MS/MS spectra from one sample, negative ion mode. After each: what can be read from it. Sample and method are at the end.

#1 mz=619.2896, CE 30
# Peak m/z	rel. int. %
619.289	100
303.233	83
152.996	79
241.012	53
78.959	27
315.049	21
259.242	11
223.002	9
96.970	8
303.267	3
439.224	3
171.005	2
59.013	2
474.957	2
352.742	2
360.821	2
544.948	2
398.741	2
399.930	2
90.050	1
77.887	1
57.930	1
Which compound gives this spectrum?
LPI 20:4, C29H49O12P, [M-H]-; lysophosphatidylinositol by its class-specific fragments. tR 281 s.
Annotated peaks: 619.289: C29H48O12P- precursor; 315.049: C9H16O10P-; 303.233: C20H31O2-; 241.012: C6H10O8P-; 223.002: C6H8O7P-; 152.996: C3H6O5P-; 96.970: H2O4P-; 78.959: O3P-

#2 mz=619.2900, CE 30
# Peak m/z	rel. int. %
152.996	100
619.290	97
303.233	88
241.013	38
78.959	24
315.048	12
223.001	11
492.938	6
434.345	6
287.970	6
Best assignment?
Level 3: LPI 20:4 | C29H49O12P | [M-H]-. The chain is known only by its carbons and double bonds. tR 292 s.
Annotated peaks: 619.290: C29H48O12P- precursor; 315.048: C9H16O10P-; 303.233: C20H31O2-; 223.001: C6H8O7P-; 152.996: C3H6O5P-; 78.959: O3P-

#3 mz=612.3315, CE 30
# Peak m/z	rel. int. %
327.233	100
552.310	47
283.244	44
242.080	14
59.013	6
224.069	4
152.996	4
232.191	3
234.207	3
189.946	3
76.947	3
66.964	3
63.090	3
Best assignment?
Lipid: LPC 22:6 (C30H50NO7P, [M+HCOO]-). tR 295 s.
Annotated peaks: 552.310: C29H47NO7P- (C2H4O2 lost); 327.233: C22H31O2-; 283.244: C21H31-; 242.080: C7H17NO6P-; 224.069: C7H15NO5P-; 59.013: C2H3O2-

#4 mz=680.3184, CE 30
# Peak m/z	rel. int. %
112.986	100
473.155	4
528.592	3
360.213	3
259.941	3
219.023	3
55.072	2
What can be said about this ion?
Ion formula C32H52NNaO11P-; adduct and structure open. This ion alone may not settle the call. tR 297 s.
Annotated peaks: 112.986: C2H2NaO4-

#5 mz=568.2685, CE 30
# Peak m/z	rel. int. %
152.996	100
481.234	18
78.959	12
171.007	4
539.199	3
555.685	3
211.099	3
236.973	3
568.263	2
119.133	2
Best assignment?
Ion formula C28H43NO9P-; adduct and structure open. Class: Glycerophospholipids. tR 274 s.
Annotated peaks: 568.263: C28H43NO9P- precursor; 171.007: C3H8O6P-; 152.996: C3H6O5P-; 78.959: O3P-

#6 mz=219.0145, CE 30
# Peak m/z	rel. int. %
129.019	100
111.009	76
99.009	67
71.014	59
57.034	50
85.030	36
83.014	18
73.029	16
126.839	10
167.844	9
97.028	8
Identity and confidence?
Ion formula C7H7O8-; adduct and structure open. tR 307 s.
Annotated peaks: 129.019: C5H5O4- (C2H2O4 lost); 111.009: C5H3O3-; 99.009: C4H3O3-; 85.030: C4H5O2-; 83.014: C4H3O2-; 73.029: C3H5O2-; 71.014: C3H3O2-; 57.034: C3H5O-

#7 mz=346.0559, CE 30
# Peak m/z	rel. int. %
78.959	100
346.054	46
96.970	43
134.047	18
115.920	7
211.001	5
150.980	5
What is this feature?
C10H14N5O7P, seen as [M-H]-. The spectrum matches adenosine 5'-monophosphate, Nc1ncnc2c1ncn2C1OC(COP(=O)(O)O)C(O)C1O (MSI level 2). Ambiguous: 2'-Deoxyguanosine 5'-monophosphate (Nc1nc(=O)c2ncn(C3CC(O)C(COP(=O)(O)O)O3)c2[nH]1) fits too. (Nucleosides, nucleotides, and analogues > Purine nucleotides). tR 274 s.
Annotated peaks: 346.054: C10H13N5O7P- precursor; 211.001: C5H8O7P-; 150.980: C3H4O5P-; 134.047: C5H4N5-; 96.970: H2O4P-; 78.959: O3P-

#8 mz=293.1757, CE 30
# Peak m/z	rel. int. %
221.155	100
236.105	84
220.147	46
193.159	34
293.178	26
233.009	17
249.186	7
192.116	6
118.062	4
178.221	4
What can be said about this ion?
Ion formula C17H25O4-; adduct and structure open. Class: Prenol lipids. tR 301 s.
Annotated peaks: 293.178: C17H25O4- precursor; 249.186: C16H25O2- (CO2 lost); 236.105: C13H16O4-•; 221.155: C14H21O2- (C3H4O2 lost); 220.147: C14H20O2-•; 193.159: C13H21O-

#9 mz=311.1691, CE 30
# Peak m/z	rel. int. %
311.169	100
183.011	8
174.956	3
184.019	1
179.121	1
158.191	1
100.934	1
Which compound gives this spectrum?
Likely formula C17H28O3S ([M-H]-, ion C17H27O3S-). Class: Benzene and substituted derivatives. tR 294 s.
Ranked candidates for C17H28O3S [M-H]-: 4-undecan-3-ylbenzenesulfonic acid, CCCCCCCCC(CC)c1ccc(S(=O)(=O)O)cc1 (0.12); 4-undecan-6-ylbenzenesulfonic acid, CCCCCC(CCCCC)c1ccc(S(=O)(=O)O)cc1 (0.11); 4-undecan-2-ylbenzenesulfonic acid, CCCCCCCCCC(C)c1ccc(S(=O)(=O)O)cc1 (0.06); C11-LAS, CCCCCCC(CCCC)c1ccc(S(=O)(=O)O)cc1 (0.05); none of these (0.66)
Annotated peaks: 311.169: C17H27O3S- precursor; 184.019: C8H8O3S-•; 183.011: C8H7O3S-

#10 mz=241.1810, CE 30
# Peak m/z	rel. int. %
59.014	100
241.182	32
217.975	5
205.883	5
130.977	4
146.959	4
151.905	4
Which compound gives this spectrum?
Likely formula C14H26O3 ([M-H]-, ion C14H25O3-). tR 302 s.
Annotated peaks: 241.182: C14H25O3- precursor; 59.014: C2H3O2-

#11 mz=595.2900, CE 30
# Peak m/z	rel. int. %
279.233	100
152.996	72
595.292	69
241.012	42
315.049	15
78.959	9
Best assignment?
Level 3: LPI 18:2 | C27H49O12P | [M-H]-. tR 290 s.
Annotated peaks: 595.292: C27H48O12P- precursor; 315.049: C9H16O10P-; 279.233: C18H31O2-; 241.012: C6H10O8P-; 152.996: C3H6O5P-; 78.959: O3P-

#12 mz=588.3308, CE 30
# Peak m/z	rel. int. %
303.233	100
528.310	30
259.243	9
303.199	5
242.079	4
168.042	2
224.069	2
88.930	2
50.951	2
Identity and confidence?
lysophosphatidylcholine; LPC 20:4; C28H50NO7P; [M+HCOO]-. tR 309 s.
Annotated peaks: 528.310: C27H47NO7P- (C2H4O2 lost); 303.233: C20H31O2-; 259.243: C19H31-

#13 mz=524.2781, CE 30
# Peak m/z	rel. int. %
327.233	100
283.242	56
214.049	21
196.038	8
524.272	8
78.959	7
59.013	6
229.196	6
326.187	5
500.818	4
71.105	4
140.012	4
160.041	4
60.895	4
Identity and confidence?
Level 3: LPE 22:6 | C27H44NO7P | [M-H]-. tR 309 s.
Annotated peaks: 524.272: C27H43NO7P- precursor; 327.233: C22H31O2-; 283.242: C21H31-; 229.196: C17H25-; 214.049: C5H13NO6P-; 196.038: C5H11NO5P-; 140.012: C2H7NO4P-; 78.959: O3P-; 59.013: C2H3O2-

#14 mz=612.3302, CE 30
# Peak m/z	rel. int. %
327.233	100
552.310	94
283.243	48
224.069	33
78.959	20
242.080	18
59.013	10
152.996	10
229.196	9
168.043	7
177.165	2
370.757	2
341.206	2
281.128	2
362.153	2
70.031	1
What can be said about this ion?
Lipid: LPC 22:6 (C30H50NO7P, [M+HCOO]-). tR 316 s.
Annotated peaks: 552.310: C29H47NO7P- (C2H4O2 lost); 327.233: C22H31O2-; 283.243: C21H31-; 242.080: C7H17NO6P-; 229.196: C17H25-; 224.069: C7H15NO5P-; 168.043: C4H11NO4P-; 152.996: C3H6O5P-; 78.959: O3P-; 59.013: C2H3O2-

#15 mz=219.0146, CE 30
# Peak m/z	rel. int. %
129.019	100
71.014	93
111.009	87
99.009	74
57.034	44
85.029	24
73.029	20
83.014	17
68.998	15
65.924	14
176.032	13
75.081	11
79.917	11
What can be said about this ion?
Ion formula C7H7O8-; adduct and structure open. tR 297 s.
Annotated peaks: 129.019: C5H5O4- (C2H2O4 lost); 111.009: C5H3O3-; 99.009: C4H3O3-; 85.029: C4H5O2-; 83.014: C4H3O2-; 73.029: C3H5O2-; 71.014: C3H3O2-; 68.998: C3HO2-; 57.034: C3H5O-

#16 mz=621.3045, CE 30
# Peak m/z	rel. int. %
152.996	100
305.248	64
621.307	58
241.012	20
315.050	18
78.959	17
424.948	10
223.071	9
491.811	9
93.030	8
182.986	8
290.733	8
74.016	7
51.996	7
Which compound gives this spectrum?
Level 3: LPI 20:3 | C29H51O12P | [M-H]-. tR 309 s.
Annotated peaks: 621.307: C29H50O12P- precursor; 315.050: C9H16O10P-; 305.248: C20H33O2-; 241.012: C6H10O8P-; 152.996: C3H6O5P-; 78.959: O3P-

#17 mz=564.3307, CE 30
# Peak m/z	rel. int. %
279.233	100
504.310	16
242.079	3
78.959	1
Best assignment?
Likely formula C26H50NO7P ([M+HCOO]-, ion C27H51NO9P-). tR 317 s.
Annotated peaks: 504.310: C25H47NO7P- (C2H4O2 lost); 279.233: C18H31O2-

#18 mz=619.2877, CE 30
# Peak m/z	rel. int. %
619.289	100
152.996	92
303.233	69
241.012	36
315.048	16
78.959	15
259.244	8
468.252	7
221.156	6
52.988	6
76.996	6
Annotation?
LPI 20:4, C29H49O12P, [M-H]-; lysophosphatidylinositol by its class-specific fragments. The chain is known only by its carbons and double bonds. tR 302 s.
Annotated peaks: 619.289: C29H48O12P- precursor; 315.048: C9H16O10P-; 303.233: C20H31O2-; 259.244: C19H31-; 241.012: C6H10O8P-; 221.156: C14H21O2-; 152.996: C3H6O5P-; 78.959: O3P-

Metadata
MS platform: Thermo Q Exactive Orbitrap
Study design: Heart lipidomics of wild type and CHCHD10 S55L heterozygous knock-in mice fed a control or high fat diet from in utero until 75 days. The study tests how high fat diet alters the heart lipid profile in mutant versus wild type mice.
Run details: method: negative mode; run type: pooled QC; genotype: WT; sample source: Heart; material: Heart
Dataset: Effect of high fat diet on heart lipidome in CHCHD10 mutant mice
